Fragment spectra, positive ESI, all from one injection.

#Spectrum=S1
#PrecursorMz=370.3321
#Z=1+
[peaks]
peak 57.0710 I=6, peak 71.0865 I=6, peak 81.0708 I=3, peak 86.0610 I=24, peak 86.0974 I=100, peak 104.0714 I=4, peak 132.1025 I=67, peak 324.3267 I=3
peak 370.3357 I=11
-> Likely formula C22H43NO3 ([M+H]+, ion C22H44NO3+). Likely class: Carboxylic acids and derivatives. Estimated probability 0.99. It comes off at 377 s.
Structure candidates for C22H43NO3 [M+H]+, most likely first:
  Leu-C16:0, CCCCCCCCCCCCCCCC(=O)NC(CC(C)C)C(=O)O: 0.30
  N-Palmitoyl isoleucine, CCCCCCCCCCCCCCCC(=O)NC(C(=O)O)C(C)CC: 0.09
  other: 0.61
Peak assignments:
  370.3357 C22H44NO3+ precursor
  132.1025 C6H14NO2+
  86.0974 C5H12N+
  86.0610 C4H8NO+
  71.0865 C5H11+
  57.0710 C4H9+

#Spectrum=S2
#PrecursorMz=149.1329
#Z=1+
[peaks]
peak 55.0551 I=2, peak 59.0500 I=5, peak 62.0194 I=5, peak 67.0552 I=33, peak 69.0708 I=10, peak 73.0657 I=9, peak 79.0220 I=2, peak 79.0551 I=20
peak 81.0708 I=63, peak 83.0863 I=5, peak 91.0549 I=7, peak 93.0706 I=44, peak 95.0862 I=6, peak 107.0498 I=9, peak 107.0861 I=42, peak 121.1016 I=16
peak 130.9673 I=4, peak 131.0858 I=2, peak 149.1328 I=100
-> Composition C11H17+; not identified further. Estimated probability 1.00. It comes off at 261 s.
Peak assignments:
  149.1328 C11H17+ precursor
  121.1016 C9H13+ (C2H4 lost)
  107.0861 C8H11+ (C3H6 lost)
  95.0862 C7H11+ (C4H6 lost)
  93.0706 C7H9+ (C4H8 lost)
  91.0549 C7H7+ (C4H10 lost)
  83.0863 C6H11+ (C5H6 lost)
  81.0708 C6H9+ (C5H8 lost)
  79.0551 C6H7+ (C5H10 lost)
  69.0708 C5H9+ (C6H8 lost)
  67.0552 C5H7+ (C6H10 lost)

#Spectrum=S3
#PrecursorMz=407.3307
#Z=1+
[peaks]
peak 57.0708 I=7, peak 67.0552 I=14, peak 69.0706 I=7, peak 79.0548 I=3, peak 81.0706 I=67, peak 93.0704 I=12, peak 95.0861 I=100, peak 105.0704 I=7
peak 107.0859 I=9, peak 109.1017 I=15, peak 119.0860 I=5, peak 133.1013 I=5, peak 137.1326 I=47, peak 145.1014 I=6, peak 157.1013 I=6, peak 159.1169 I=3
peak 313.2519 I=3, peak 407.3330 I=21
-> Tentative composition C29H43O+. May be an in-source fragment. Estimated probability 0.79. It comes off at 347 s.
Peak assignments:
  407.3330 C29H43O+ precursor
  157.1013 C12H13+
  145.1014 C11H13+
  137.1326 C10H17+
  133.1013 C10H13+
  119.0860 C9H11+
  109.1017 C8H13+
  107.0859 C8H11+
  105.0704 C8H9+
  95.0861 C7H11+
  93.0704 C7H9+
  81.0706 C6H9+
  69.0706 C5H9+
  67.0552 C5H7+
  57.0708 C4H9+

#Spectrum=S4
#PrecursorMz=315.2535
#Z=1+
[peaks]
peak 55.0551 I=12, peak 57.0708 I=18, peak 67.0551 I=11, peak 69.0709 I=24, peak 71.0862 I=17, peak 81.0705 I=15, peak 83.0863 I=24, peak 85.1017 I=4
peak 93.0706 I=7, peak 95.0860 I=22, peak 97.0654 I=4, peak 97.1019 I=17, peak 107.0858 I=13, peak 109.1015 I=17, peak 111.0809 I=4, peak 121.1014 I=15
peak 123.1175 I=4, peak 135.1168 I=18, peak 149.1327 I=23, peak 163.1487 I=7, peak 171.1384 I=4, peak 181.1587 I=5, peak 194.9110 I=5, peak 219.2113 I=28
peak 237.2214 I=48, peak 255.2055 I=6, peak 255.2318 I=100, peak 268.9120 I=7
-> Likely formula C18H34O4 ([M+H]+, ion C18H35O4+). Estimated probability 0.91. It comes off at 317 s.
Peak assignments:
  255.2318 C16H31O2+ (C2H4O2 lost)
  237.2214 C16H29O+ (C2H6O3 lost)
  219.2113 C16H27+ (C2H8O4 lost)
  181.1587 C12H21O+
  171.1384 C10H19O2+
  163.1487 C12H19+
  149.1327 C11H17+
  135.1168 C10H15+
  121.1014 C9H13+
  111.0809 C7H11O+
  109.1015 C8H13+
  107.0858 C8H11+
  97.1019 C7H13+
  97.0654 C6H9O+
  95.0860 C7H11+
  93.0706 C7H9+
  83.0863 C6H11+
  81.0705 C6H9+
  71.0862 C5H11+
  69.0709 C5H9+
  67.0551 C5H7+
  57.0708 C4H9+
  55.0551 C4H7+

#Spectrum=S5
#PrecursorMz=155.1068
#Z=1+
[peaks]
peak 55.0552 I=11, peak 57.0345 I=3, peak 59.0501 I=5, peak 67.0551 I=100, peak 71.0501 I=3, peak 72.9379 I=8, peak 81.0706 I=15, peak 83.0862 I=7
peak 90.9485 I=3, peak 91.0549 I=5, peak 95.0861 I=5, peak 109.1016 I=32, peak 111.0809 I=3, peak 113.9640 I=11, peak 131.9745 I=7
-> Likely formula C9H14O2 ([M+H]+, ion C9H15O2+). Estimated probability 0.92. It comes off at 281 s.
Peak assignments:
  109.1016 C8H13+ (CH2O2 lost)
  95.0861 C7H11+ (C2H4O2 lost)
  91.0549 C7H7+ (C2H8O2 lost)
  83.0862 C6H11+ (C3H4O2 lost)
  81.0706 C6H9+ (C3H6O2 lost)
  67.0551 C5H7+ (C4H8O2 lost)
  59.0501 C3H7O+ (C6H8O lost)
  55.0552 C4H7+

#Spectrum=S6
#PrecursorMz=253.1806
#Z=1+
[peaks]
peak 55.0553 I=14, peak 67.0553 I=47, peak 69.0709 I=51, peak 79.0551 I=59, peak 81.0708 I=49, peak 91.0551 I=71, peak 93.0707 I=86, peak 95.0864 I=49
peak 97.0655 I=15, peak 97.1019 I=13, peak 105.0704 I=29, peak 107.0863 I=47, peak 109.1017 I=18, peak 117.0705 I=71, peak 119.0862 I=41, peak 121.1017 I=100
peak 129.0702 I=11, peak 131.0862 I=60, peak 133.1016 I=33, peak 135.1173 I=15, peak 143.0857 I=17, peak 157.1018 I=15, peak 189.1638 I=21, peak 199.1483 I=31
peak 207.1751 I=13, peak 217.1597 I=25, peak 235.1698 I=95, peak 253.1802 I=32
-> Composition C15H25O3+; not identified further. Estimated probability 1.00. It comes off at 259 s.
Peak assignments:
  253.1802 C15H25O3+ precursor
  235.1698 C15H23O2+ (H2O lost)
  217.1597 C15H21O+ (2 H2O lost)
  207.1751 C14H23O+ (CH2O2 lost)
  199.1483 C15H19+ (3 H2O lost)
  189.1638 C14H21+ (CH2O2 + H2O lost)
  157.1018 C12H13+ (C3H12O3 lost)
  135.1173 C10H15+
  133.1016 C10H13+
  131.0862 C10H11+
  129.0702 C10H9+
  121.1017 C9H13+
  119.0862 C9H11+
  117.0705 C9H9+
  109.1017 C8H13+
  107.0863 C8H11+
  105.0704 C8H9+
  97.1019 C7H13+
  97.0655 C6H9O+
  95.0864 C7H11+
  93.0707 C7H9+
  91.0551 C7H7+
  81.0708 C6H9+
  79.0551 C6H7+
  69.0709 C5H9+
  67.0553 C5H7+
  55.0553 C4H7+

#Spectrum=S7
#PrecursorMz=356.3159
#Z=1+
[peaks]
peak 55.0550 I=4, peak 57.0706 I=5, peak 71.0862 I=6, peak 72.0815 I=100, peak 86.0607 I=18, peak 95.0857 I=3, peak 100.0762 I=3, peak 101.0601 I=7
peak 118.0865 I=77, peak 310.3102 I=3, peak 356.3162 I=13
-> Likely formula C21H41NO3 ([M+H]+, ion C21H42NO3+). Likely class: Carboxylic acids and derivatives. Estimated probability 0.98. It comes off at 365 s.
Structure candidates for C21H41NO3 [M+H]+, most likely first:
  N-Palmitoyl valine, CCCCCCCCCCCCCCCC(=O)NC(C(=O)O)C(C)C: 0.30
  2-(hexadecanoylamino)pentanoic acid, CCCCCCCCCCCCCCCC(=O)NC(CCC)C(=O)O: 0.04
  other: 0.66
Peak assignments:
  356.3162 C21H42NO3+ precursor
  118.0865 C5H12NO2+
  101.0601 C5H9O2+
  86.0607 C4H8NO+
  72.0815 C4H10N+
  71.0862 C5H11+
  57.0706 C4H9+
  55.0550 C4H7+

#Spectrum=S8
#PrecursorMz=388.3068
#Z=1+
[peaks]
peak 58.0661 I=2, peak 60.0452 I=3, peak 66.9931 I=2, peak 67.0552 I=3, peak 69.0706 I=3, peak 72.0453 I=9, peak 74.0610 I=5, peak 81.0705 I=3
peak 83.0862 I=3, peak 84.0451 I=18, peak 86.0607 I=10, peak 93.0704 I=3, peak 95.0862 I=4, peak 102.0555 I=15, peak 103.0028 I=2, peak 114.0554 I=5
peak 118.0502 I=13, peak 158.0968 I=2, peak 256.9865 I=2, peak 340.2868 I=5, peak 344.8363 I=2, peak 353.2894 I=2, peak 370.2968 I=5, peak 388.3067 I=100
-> Composition C21H42NO5+; not identified further. Estimated probability 0.99. It comes off at 270 s.
Peak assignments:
  388.3067 C21H42NO5+ precursor
  370.2968 C21H40NO4+ (H2O lost)
  340.2868 C20H38NO3+ (CH4O2 lost)
  158.0968 C11H12N+
  118.0502 C4H8NO3+
  114.0554 C5H8NO2+
  103.0028 C3H3O4+
  102.0555 C4H8NO2+
  95.0862 C7H11+
  93.0704 C7H9+
  86.0607 C4H8NO+
  84.0451 C4H6NO+
  83.0862 C6H11+
  81.0705 C6H9+
  74.0610 C3H8NO+
  72.0453 C3H6NO+
  69.0706 C5H9+
  67.0552 C5H7+
  60.0452 C2H6NO+
  58.0661 C3H8N+

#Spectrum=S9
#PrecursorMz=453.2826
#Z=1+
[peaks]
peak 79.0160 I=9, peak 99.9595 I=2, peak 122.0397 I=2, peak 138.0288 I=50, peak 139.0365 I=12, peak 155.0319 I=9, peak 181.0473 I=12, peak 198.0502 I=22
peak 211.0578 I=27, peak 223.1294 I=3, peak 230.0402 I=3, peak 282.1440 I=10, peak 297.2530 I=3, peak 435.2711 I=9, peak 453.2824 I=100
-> Likely formula C23H42O7 ([M+Na]+, ion C23H42NaO7+). Estimated probability 0.92. It comes off at 308 s.
Peak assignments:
  453.2824 C23H42NaO7+ precursor
  211.0578 C8H12NaO5+
  181.0473 C7H10NaO4+
  155.0319 C5H8NaO4+
  139.0365 C5H8NaO3+
  79.0160 C3H4NaO+

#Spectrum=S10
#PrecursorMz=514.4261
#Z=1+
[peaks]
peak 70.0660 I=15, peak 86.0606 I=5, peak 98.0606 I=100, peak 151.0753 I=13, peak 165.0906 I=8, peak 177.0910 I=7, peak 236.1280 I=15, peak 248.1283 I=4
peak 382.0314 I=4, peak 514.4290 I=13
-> Formula C33H55NO3 ([M+H]+), rings plus double bonds: 7. No structure assigned. It comes off at 402 s.
Peak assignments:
  514.4290 C33H56NO3+ precursor
  248.1283 C14H18NO3+
  236.1280 C13H18NO3+
  177.0910 C11H13O2+
  151.0753 C9H11O2+
  98.0606 C5H8NO+
  86.0606 C4H8NO+
  70.0660 C4H8N+

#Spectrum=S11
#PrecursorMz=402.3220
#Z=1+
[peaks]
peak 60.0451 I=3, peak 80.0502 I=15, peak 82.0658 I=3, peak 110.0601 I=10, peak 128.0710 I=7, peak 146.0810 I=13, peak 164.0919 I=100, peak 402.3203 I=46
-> Tentative composition C22H44NO5+. Estimated probability 0.59. It comes off at 299 s.
Structure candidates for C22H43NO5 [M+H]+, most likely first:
  CCCCCCCCCCCCCCCC(=O)NC1COC(CO)C(O)C1O: 0.10
  CCCCCCCCCCCCCCCC(=O)N1CC(O)C(O)C(O)C1CO (in silico): 0.03
  other: 0.87
Peak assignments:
  402.3203 C22H44NO5+ precursor
  164.0919 C6H14NO4+
  146.0810 C6H12NO3+
  128.0710 C6H10NO2+
  110.0601 C6H8NO+
  80.0502 C5H6N+

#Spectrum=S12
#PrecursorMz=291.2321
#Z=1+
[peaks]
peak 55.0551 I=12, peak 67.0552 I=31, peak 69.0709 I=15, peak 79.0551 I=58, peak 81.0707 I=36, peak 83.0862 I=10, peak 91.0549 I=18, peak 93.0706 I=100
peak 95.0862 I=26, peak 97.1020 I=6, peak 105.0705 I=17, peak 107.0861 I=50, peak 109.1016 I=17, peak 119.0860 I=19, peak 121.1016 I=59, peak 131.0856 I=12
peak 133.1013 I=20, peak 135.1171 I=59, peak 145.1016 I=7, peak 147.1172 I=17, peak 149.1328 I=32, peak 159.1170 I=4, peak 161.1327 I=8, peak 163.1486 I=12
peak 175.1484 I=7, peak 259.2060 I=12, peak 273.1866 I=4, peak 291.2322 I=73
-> Composition C19H31O2+; not identified further. Likely class: Fatty Acyls. Estimated probability 1.00. It comes off at 303 s.
Peak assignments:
  291.2322 C19H31O2+ precursor
  259.2060 C18H27O+ (CH4O lost)
  175.1484 C13H19+
  163.1486 C12H19+
  161.1327 C12H17+
  159.1170 C12H15+
  149.1328 C11H17+
  147.1172 C11H15+
  145.1016 C11H13+
  135.1171 C10H15+
  133.1013 C10H13+
  131.0856 C10H11+
  121.1016 C9H13+
  119.0860 C9H11+
  109.1016 C8H13+
  107.0861 C8H11+
  105.0705 C8H9+
  97.1020 C7H13+
  95.0862 C7H11+
  93.0706 C7H9+
  91.0549 C7H7+
  83.0862 C6H11+
  81.0707 C6H9+
  79.0551 C6H7+
  69.0709 C5H9+
  67.0552 C5H7+
  55.0551 C4H7+

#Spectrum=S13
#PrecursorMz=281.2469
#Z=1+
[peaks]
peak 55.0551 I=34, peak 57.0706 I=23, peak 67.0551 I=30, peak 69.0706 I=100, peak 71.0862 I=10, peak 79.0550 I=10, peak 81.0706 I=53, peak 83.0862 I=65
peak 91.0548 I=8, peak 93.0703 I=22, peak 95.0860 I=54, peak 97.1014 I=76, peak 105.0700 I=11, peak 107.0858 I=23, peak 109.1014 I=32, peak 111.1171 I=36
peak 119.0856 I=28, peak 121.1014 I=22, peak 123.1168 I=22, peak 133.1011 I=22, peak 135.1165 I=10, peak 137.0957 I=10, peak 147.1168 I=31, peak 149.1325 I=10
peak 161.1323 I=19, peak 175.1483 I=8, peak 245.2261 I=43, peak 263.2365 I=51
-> Composition C18H33O2+; not identified further. Likely class: Fatty Acyls. Estimated probability 1.00. It comes off at 359 s.
Peak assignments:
  149.1325 C11H17+
  147.1168 C11H15+
  137.0957 C9H13O+
  135.1165 C10H15+
  133.1011 C10H13+
  123.1168 C9H15+
  121.1014 C9H13+
  119.0856 C9H11+
  111.1171 C8H15+
  109.1014 C8H13+
  107.0858 C8H11+
  105.0700 C8H9+
  97.1014 C7H13+
  95.0860 C7H11+
  93.0703 C7H9+
  91.0548 C7H7+
  83.0862 C6H11+
  81.0706 C6H9+
  79.0550 C6H7+
  71.0862 C5H11+
  69.0706 C5H9+
  67.0551 C5H7+
  57.0706 C4H9+
  55.0551 C4H7+

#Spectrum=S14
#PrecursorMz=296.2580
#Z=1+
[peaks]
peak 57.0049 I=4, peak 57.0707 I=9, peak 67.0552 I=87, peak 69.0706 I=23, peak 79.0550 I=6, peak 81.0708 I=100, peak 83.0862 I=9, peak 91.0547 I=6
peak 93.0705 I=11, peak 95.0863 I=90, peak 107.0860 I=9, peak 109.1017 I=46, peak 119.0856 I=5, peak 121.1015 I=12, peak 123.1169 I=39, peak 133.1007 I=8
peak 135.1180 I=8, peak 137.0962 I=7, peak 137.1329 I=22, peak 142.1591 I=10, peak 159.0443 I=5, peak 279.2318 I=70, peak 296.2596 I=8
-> Composition C18H34NO2+; not identified further. Estimated probability 1.00. It comes off at 269 s.
Peak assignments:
  296.2596 C18H34NO2+ precursor
  279.2318 C18H31O2+ (NH3 lost)
  142.1591 C9H20N+
  137.1329 C10H17+
  137.0962 C9H13O+
  135.1180 C10H15+
  123.1169 C9H15+
  121.1015 C9H13+
  119.0856 C9H11+
  109.1017 C8H13+
  107.0860 C8H11+
  95.0863 C7H11+
  93.0705 C7H9+
  91.0547 C7H7+
  83.0862 C6H11+
  81.0708 C6H9+
  79.0550 C6H7+
  69.0706 C5H9+
  67.0552 C5H7+
  57.0707 C4H9+

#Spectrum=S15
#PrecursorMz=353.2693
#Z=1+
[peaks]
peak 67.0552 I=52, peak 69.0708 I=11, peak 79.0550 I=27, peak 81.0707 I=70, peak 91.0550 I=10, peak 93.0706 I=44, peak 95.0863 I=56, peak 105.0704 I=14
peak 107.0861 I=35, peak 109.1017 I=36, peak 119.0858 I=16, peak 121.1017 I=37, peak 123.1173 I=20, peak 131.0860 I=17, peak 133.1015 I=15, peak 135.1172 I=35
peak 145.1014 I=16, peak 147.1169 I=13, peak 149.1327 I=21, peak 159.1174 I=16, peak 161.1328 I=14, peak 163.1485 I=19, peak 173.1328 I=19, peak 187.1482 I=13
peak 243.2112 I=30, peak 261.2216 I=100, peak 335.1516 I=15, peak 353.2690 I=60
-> Composition C21H37O4+; not identified further. Likely class: Fatty Acyls. Estimated probability 1.00. It comes off at 272 s.
Peak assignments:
  353.2690 C21H37O4+ precursor
  261.2216 C18H29O+ (C3H8O3 lost)
  243.2112 C18H27+
  187.1482 C14H19+
  173.1328 C13H17+
  163.1485 C12H19+
  161.1328 C12H17+
  159.1174 C12H15+
  149.1327 C11H17+
  147.1169 C11H15+
  145.1014 C11H13+
  135.1172 C10H15+
  133.1015 C10H13+
  131.0860 C10H11+
  123.1173 C9H15+
  121.1017 C9H13+
  119.0858 C9H11+
  109.1017 C8H13+
  107.0861 C8H11+
  105.0704 C8H9+
  95.0863 C7H11+
  93.0706 C7H9+
  91.0550 C7H7+
  81.0707 C6H9+
  79.0550 C6H7+
  69.0708 C5H9+
  67.0552 C5H7+

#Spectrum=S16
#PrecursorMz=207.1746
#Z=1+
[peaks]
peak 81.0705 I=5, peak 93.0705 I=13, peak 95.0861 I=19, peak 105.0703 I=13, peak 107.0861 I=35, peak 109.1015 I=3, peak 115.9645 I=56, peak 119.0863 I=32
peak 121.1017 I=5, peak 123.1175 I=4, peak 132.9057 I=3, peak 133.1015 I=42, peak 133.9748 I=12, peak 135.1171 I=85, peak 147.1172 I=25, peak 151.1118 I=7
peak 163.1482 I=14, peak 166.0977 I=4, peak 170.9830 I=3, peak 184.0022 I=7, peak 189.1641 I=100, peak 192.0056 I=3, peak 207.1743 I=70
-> Composition C14H23O+; not identified further. Estimated probability 1.00. It comes off at 322 s.
Peak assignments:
  207.1743 C14H23O+ precursor
  189.1641 C14H21+ (H2O lost)
  163.1482 C12H19+ (C2H4O lost)
  151.1118 C10H15O+ (C4H8 lost)
  147.1172 C11H15+ (C3H8O lost)
  135.1171 C10H15+ (C4H8O lost)
  133.1015 C10H13+ (C4H10O lost)
  123.1175 C9H15+ (C5H8O lost)
  121.1017 C9H13+ (C5H10O lost)
  119.0863 C9H11+ (C5H12O lost)
  107.0861 C8H11+
  105.0703 C8H9+
  95.0861 C7H11+
  93.0705 C7H9+
  81.0705 C6H9+

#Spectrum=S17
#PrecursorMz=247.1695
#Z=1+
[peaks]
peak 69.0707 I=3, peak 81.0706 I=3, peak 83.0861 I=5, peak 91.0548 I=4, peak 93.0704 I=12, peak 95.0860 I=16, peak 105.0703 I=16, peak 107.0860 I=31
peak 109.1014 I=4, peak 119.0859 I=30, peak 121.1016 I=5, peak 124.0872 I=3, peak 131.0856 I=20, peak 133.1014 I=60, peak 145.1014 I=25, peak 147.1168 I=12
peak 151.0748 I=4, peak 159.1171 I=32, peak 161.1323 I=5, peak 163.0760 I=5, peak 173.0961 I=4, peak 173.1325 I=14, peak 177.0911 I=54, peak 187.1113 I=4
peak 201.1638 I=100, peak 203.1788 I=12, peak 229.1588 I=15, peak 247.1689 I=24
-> Composition C16H23O2+; not identified further. Estimated probability 1.00. It comes off at 322 s.
Peak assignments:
  247.1689 C16H23O2+ precursor
  229.1588 C16H21O+ (H2O lost)
  201.1638 C15H21+ (CH2O2 lost)
  177.0911 C11H13O2+ (C5H10 lost)
  173.1325 C13H17+ (C3H6O2 lost)
  163.0760 C10H11O2+ (C6H12 lost)
  161.1323 C12H17+ (C4H6O2 lost)
  159.1171 C12H15+ (C4H8O2 lost)
  147.1168 C11H15+
  145.1014 C11H13+
  133.1014 C10H13+
  131.0856 C10H11+
  121.1016 C9H13+
  119.0859 C9H11+
  107.0860 C8H11+
  105.0703 C8H9+
  95.0860 C7H11+
  93.0704 C7H9+
  83.0861 C6H11+

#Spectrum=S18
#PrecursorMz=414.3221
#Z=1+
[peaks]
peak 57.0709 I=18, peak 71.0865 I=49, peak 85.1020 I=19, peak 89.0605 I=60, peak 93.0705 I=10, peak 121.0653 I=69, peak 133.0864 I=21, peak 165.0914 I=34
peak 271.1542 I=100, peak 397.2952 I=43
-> Composition C23H44NO5+; not identified further. Estimated probability 1.00. It comes off at 309 s.
Peak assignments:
  397.2952 C23H41O5+ (NH3 lost)
  271.1542 C14H23O5+
  165.0914 C10H13O2+
  121.0653 C8H9O+
  93.0705 C7H9+
  85.1020 C6H13+
  71.0865 C5H11+
  57.0709 C4H9+

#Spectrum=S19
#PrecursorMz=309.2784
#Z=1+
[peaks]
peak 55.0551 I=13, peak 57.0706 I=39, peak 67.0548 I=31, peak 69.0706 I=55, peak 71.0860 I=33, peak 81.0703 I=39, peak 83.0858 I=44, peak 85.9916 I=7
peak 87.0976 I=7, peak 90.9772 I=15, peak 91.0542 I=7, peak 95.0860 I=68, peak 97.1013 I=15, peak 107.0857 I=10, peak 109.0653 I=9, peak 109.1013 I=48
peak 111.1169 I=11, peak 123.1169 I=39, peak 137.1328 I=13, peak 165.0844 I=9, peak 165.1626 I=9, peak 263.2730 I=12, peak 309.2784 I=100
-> Composition C20H37O2+; not identified further. Likely class: Fatty Acyls. Estimated probability 1.00. It comes off at 389 s.
Peak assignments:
  309.2784 C20H37O2+ precursor
  137.1328 C10H17+
  123.1169 C9H15+
  111.1169 C8H15+
  109.1013 C8H13+
  109.0653 C7H9O+
  107.0857 C8H11+
  97.1013 C7H13+
  95.0860 C7H11+
  91.0542 C7H7+
  83.0858 C6H11+
  81.0703 C6H9+
  71.0860 C5H11+
  69.0706 C5H9+
  67.0548 C5H7+
  57.0706 C4H9+
  55.0551 C4H7+

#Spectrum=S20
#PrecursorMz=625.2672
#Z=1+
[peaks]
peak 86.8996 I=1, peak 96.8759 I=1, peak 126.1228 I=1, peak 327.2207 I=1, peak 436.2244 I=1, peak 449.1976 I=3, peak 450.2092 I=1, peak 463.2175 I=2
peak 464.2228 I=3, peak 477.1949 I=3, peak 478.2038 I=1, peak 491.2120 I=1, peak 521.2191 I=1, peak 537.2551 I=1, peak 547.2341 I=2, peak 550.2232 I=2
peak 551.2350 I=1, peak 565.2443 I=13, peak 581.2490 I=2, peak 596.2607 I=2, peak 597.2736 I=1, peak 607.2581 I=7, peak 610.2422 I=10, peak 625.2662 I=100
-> Likely formula C35H36N4O7 ([M+H]+, ion C35H37N4O7+). Likely class: Tetrapyrroles and derivatives. Estimated probability 0.96. It comes off at 274 s.
Structure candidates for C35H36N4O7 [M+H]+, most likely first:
  CC1=C(CCC(=O)O)C2=CC3=NC(=CC4=NC(=CC5=NC(=CC1=N2)C(CCC(=O)O)=C5C)C(C(C)O)=C4C)C(C)=C3CCC(=O)O (in silico): 0.12
  other: 0.88
Peak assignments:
  625.2662 C35H37N4O7+ precursor
  610.2422 C34H34N4O7+•
  607.2581 C35H35N4O6+ (H2O lost)
  597.2736 C34H37N4O6+ (CO lost)
  565.2443 C33H33N4O5+ (C2H4O2 lost)
  550.2232 C34H32NO6+ (CH5N3O lost)
  521.2191 C31H29N4O4+
  478.2038 C31H28NO4+
  464.2228 C31H30NO3+
  463.2175 C34H27N2+
  450.2092 C30H28NO3+
  436.2244 C25H30N3O4+

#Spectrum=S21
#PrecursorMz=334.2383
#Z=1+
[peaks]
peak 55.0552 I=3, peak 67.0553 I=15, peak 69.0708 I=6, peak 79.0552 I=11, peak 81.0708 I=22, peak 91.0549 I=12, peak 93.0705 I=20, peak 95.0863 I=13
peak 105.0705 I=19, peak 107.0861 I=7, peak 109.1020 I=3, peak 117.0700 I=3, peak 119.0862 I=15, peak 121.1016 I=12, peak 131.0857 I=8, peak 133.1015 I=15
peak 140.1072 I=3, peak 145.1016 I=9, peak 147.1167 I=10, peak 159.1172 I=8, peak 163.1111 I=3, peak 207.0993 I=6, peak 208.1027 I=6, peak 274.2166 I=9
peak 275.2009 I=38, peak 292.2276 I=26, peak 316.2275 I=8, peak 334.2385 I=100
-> Composition C20H32NO3+; not identified further. Estimated probability 1.00. It comes off at 261 s.
Peak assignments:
  334.2385 C20H32NO3+ precursor
  316.2275 C20H30NO2+ (H2O lost)
  292.2276 C18H30NO2+ (C2H2O lost)
  275.2009 C18H27O2+ (C2H5NO lost)
  274.2166 C18H28NO+ (C2H4O2 lost)
  159.1172 C12H15+
  147.1167 C11H15+
  145.1016 C11H13+
  140.1072 C8H14NO+
  133.1015 C10H13+
  131.0857 C10H11+
  121.1016 C9H13+
  119.0862 C9H11+
  117.0700 C9H9+
  109.1020 C8H13+
  107.0861 C8H11+
  105.0705 C8H9+
  95.0863 C7H11+
  93.0705 C7H9+
  91.0549 C7H7+
  81.0708 C6H9+
  79.0552 C6H7+
  69.0708 C5H9+
  67.0553 C5H7+
  55.0552 C4H7+

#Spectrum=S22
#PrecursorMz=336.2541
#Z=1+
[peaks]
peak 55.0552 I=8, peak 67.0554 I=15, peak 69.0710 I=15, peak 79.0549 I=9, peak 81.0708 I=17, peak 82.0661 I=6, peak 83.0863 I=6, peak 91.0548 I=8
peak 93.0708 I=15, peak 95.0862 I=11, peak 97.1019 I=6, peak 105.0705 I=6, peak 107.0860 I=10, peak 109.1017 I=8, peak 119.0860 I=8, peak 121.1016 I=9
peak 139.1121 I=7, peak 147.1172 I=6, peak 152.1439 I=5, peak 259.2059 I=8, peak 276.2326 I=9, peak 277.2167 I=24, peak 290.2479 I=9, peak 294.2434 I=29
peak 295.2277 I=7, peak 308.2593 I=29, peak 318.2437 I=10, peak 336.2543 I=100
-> Composition C20H34NO3+; not identified further. Estimated probability 1.00. It comes off at 279 s.
Peak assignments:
  336.2543 C20H34NO3+ precursor
  318.2437 C20H32NO2+ (H2O lost)
  308.2593 C19H34NO2+ (CO lost)
  295.2277 C18H31O3+ (C2H3N lost)
  294.2434 C18H32NO2+ (C2H2O lost)
  290.2479 C19H32NO+ (CH2O2 lost)
  277.2167 C18H29O2+ (C2H5NO lost)
  276.2326 C18H30NO+ (C2H4O2 lost)
  259.2059 C18H27O+ (C2H7NO2 lost)
  152.1439 C10H18N+
  147.1172 C11H15+
  139.1121 C9H15O+
  121.1016 C9H13+
  119.0860 C9H11+
  109.1017 C8H13+
  107.0860 C8H11+
  105.0705 C8H9+
  97.1019 C7H13+
  95.0862 C7H11+
  93.0708 C7H9+
  91.0548 C7H7+
  83.0863 C6H11+
  82.0661 C5H8N+
  81.0708 C6H9+
  79.0549 C6H7+
  69.0710 C5H9+
  67.0554 C5H7+
  55.0552 C4H7+

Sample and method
Organism or sample type: Omphalea bracteata
MS platform: Q Exactive
Sample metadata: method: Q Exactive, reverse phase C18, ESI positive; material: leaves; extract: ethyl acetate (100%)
Dataset: sdiv ecometabolomics toydataset
Tags: ecometabolomics
MassIVE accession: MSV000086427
